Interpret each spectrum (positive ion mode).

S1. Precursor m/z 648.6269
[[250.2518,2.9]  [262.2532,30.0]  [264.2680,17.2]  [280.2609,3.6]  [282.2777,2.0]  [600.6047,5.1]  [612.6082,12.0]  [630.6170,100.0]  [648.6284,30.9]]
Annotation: Likely formula C42H81NO3 ([M+H]+, ion C42H82NO3+). Class: Sphingolipids. Estimated probability 0.99. Elutes at 8.5 min.
Peak formulas, by exact mass: 262.2532 C18H32N+ | 264.2680 C18H34N+ | 612.6082 C42H78NO+ (2 H2O lost) | 630.6170 C42H80NO2+ (H2O lost) | 648.6284 C42H82NO3+ (precursor)

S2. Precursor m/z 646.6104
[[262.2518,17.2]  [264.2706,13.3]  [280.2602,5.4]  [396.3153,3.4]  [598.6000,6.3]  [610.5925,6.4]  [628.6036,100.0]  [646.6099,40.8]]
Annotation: Likely formula C42H79NO3 ([M+H]+, ion C42H80NO3+). Class: Sphingolipids. Estimated probability 0.99. Elutes at 8.1 min.
Peak formulas, by exact mass: 264.2706 C18H34N+ | 610.5925 C42H76NO+ (2 H2O lost) | 628.6036 C42H78NO2+ (H2O lost) | 646.6099 C42H80NO3+ (precursor)

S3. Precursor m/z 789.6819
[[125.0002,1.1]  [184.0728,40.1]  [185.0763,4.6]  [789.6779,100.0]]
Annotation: Fragments are those of a sphingomyelin. Mass fits SM 40:0;O2, C45H93N2O6P, as [M+H]+. Sum composition; the individual chains are not resolved. Elutes at 8.0 min.

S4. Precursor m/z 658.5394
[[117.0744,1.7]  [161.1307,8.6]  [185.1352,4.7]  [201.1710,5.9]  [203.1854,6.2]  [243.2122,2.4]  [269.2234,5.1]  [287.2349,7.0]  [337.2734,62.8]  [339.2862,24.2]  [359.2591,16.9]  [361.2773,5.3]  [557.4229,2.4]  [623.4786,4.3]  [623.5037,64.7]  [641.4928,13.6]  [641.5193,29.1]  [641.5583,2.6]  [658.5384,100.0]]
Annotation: DG 18:2_20:4, C41H68O5, [M+NH4]+; diacylglycerol by its class-specific fragments. Elutes at 7.3 min.
Peak formulas, by exact mass: 337.2734 C21H37O3+ | 359.2591 C23H35O3+ | 623.5037 C41H67O4+ (H2O + NH3 lost) | 641.5193 C41H69O5+ (NH3 lost) | 658.5384 C41H72NO5+ (precursor)

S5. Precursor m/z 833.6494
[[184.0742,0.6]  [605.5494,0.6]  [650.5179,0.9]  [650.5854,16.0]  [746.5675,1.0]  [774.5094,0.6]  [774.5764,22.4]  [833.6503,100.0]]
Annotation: [M+Na]+ of SM 42:3;O2, C47H91N2O6P. Estimated probability 1.00. Elutes at 7.4 min.
Peak formulas, by exact mass: 774.5764 C44H82NNaO6P+ (C3H9N lost) | 833.6503 C47H91N2NaO6P+ (precursor)

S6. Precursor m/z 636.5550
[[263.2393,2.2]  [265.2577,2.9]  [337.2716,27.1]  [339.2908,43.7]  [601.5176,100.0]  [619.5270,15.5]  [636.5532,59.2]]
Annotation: Formula C39H70O5 ([M+NH4]+), rings plus double bonds: 5. No structure assigned. Elutes at 7.6 min.
Peak formulas, by exact mass: 339.2908 C21H39O3+ | 601.5176 C39H69O4+ (H2O + NH3 lost) | 636.5532 C39H74NO5+ (precursor)

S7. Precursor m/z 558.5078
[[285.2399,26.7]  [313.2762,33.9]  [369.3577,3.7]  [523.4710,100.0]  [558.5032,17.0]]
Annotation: Ion formula probably C33H68NO5+. Elutes at 7.3 min.
Peak formulas, by exact mass: 313.2762 C19H37O3+ | 523.4710 C33H63O4+ (H2O + NH3 lost)

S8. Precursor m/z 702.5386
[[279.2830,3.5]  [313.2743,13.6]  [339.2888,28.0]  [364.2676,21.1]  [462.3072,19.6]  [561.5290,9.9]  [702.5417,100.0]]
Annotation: The ion is C39H77NO7P+. Class: Glycerophospholipids. Estimated probability 1.00. Elutes at 7.2 min.
Peak formulas, by exact mass: 313.2743 C19H37O3+ | 339.2888 C21H39O3+ | 561.5290 C37H69O3+ (C2H8NO4P lost) | 702.5417 C39H77NO7P+ (precursor)

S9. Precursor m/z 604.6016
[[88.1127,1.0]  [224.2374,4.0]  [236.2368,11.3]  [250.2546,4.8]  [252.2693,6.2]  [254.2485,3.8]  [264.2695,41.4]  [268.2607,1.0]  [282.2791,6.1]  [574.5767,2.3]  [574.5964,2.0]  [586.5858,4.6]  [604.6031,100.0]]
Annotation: The ion is C40H78NO2+. Class: Sphingolipids. Estimated probability 1.00. Elutes at 8.5 min.
Peak formulas, by exact mass: 224.2374 C15H30N+ | 236.2368 C16H30N+ | 250.2546 C17H32N+ | 252.2693 C17H34N+ | 254.2485 C16H32NO+ | 264.2695 C18H34N+ | 282.2791 C18H36NO+ | 574.5964 C39H76NO+ (CH2O lost) | 604.6031 C40H78NO2+ (precursor)

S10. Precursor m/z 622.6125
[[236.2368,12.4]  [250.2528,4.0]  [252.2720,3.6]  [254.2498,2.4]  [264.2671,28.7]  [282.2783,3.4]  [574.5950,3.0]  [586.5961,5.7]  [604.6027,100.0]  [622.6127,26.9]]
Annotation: The ion is C40H80NO3+. Class: Sphingolipids. Estimated probability 1.00. Elutes at 8.5 min.
Peak formulas, by exact mass: 236.2368 C16H30N+ | 586.5961 C40H76NO+ (2 H2O lost) | 604.6027 C40H78NO2+ (H2O lost) | 622.6127 C40H80NO3+ (precursor)

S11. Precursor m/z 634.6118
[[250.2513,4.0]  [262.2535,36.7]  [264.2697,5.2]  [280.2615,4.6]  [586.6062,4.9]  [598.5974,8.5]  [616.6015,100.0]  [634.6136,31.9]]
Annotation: Likely formula C41H79NO3 ([M+H]+, ion C41H80NO3+). Estimated probability 0.99. Elutes at 8.3 min.
Peak formulas, by exact mass: 262.2535 C18H32N+ | 264.2697 C18H34N+ | 598.5974 C41H76NO+ (2 H2O lost) | 616.6015 C41H78NO2+ (H2O lost) | 634.6136 C41H80NO3+ (precursor)

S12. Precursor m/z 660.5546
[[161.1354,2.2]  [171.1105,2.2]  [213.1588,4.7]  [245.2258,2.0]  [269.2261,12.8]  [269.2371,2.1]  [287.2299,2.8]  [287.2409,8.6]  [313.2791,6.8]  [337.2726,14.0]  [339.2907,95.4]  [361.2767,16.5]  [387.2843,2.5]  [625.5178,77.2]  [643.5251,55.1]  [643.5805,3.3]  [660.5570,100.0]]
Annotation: Lipid: DG 18:1_20:4 (C41H70O5, [M+NH4]+). Elutes at 7.6 min.
Peak formulas, by exact mass: 269.2261 C20H29+ | 339.2907 C21H39O3+ | 361.2767 C23H37O3+ | 625.5178 C41H69O4+ (H2O + NH3 lost) | 660.5570 C41H74NO5+ (precursor)

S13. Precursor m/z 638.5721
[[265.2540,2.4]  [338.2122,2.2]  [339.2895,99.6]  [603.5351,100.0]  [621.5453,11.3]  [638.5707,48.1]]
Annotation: Lipid: DG 18:1_18:1 (C39H72O5, [M+NH4]+). Double-bond positions are not determined. Elutes at 8.0 min.
Peak formulas, by exact mass: 339.2895 C21H39O3+ | 603.5351 C39H71O4+ (H2O + NH3 lost) | 621.5453 C39H73O5+ (NH3 lost) | 638.5707 C39H76NO5+ (precursor)

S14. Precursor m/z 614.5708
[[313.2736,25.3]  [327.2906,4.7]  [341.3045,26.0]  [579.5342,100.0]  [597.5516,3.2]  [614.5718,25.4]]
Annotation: Fragments are those of a diacylglycerol. Mass fits DG 16:0_18:0, C37H72O5, as [M+NH4]+. Elutes at 8.4 min.
Peak formulas, by exact mass: 313.2736 C19H37O3+ | 327.2906 C20H39O3+ | 341.3045 C21H41O3+ | 579.5342 C37H71O4+ (H2O + NH3 lost) | 614.5718 C37H76NO5+ (precursor)

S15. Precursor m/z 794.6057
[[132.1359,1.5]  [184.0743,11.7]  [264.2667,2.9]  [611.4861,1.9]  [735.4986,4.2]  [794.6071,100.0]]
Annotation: Lipid: PC O-38:5 (C46H84NO7P, [M+H]+). Elutes at 8.2 min.
Peak formulas, by exact mass: 184.0743 C5H15NO4P+ | 611.4861 C36H68O5P+ (C10H17NO2 lost) | 794.6071 C46H85NO7P+ (precursor)

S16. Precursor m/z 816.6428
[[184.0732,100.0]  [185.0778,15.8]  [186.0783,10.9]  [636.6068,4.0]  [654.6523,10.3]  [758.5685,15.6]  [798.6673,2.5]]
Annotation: phosphatidylcholine; PC 38:1; C46H90NO8P; [M+H]+. Elutes at 7.9 min.
Peak formulas, by exact mass: 184.0732 C5H15NO4P+ | 758.5685 C42H81NO8P+ (C4H10 lost)

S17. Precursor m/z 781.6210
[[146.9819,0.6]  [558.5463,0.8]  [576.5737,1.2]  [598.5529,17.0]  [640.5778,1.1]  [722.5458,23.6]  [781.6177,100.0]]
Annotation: Likely formula C43H87N2O6P ([M+Na]+, ion C43H87N2NaO6P+). Class: Sphingolipids. Estimated probability 0.92. Elutes at 7.2 min.
Peak formulas, by exact mass: 722.5458 C40H78NNaO6P+ (C3H9N lost) | 781.6177 C43H87N2NaO6P+ (precursor)

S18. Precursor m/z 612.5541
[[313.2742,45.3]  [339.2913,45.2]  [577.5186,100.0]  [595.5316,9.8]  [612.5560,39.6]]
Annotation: diacylglycerol; DG 16:0_18:1; C37H70O5; [M+NH4]+. Elutes at 7.9 min.
Peak formulas, by exact mass: 313.2742 C19H37O3+ | 339.2913 C21H39O3+ | 577.5186 C37H69O4+ (H2O + NH3 lost) | 595.5316 C37H71O5+ (NH3 lost) | 612.5560 C37H74NO5+ (precursor)

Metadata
Method: positive mode
Run type: pooled QC
Title: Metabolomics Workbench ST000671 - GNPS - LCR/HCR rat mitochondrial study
